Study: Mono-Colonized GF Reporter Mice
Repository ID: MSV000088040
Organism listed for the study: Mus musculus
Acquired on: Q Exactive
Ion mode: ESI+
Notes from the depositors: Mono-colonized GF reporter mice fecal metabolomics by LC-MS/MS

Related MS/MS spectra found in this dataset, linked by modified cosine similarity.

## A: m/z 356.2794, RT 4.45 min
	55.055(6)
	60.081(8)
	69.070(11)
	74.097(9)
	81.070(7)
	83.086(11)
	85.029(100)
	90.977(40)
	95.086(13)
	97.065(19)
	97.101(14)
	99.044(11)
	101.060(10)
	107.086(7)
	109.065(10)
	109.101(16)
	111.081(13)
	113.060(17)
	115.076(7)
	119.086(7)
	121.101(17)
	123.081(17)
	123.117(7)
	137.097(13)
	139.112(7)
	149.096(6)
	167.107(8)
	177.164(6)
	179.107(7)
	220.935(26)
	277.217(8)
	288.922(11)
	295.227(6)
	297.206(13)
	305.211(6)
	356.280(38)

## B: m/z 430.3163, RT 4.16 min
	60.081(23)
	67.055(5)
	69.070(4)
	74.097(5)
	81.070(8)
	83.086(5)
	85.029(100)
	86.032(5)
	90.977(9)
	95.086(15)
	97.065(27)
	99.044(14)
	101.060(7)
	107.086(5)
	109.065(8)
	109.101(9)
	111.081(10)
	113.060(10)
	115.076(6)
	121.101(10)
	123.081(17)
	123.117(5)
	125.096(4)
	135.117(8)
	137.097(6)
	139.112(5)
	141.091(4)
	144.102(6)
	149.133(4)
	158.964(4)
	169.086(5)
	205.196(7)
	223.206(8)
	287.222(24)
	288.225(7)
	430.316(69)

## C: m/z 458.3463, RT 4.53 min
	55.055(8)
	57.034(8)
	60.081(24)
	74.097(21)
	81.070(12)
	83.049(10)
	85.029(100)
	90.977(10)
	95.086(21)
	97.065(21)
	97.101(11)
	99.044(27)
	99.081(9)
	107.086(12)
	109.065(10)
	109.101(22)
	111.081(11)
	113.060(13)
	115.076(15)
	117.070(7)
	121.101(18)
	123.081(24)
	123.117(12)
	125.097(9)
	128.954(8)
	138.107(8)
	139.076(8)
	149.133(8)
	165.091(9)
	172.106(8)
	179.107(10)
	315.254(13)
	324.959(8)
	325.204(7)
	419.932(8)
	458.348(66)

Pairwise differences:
B to C: +28.030, +C2H4
A to B: +74.037, +C3H6O2

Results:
B: Peaks explained: 287.222 C16H31O4+, 99.044 C5H7O2+, 97.065 C6H9O+, 95.086 C7H11+, 85.029 C4H5O2+, 60.081 C3H10N+. Fragments are those of a acylcarnitine. Mass fits CAR 16:1;O2, C23H43NO6, as [M+H]+.
C: Fragments are those of a acylcarnitine. Mass fits CAR 18:1;O2, C25H47NO6, as [M+H]+. The places of the oxygens and of any double bond are not determined.
A: CAR 13:1, C20H37NO4, [M+H]+; acylcarnitine by its class-specific fragments. The chain is known only by its carbons and double bonds.
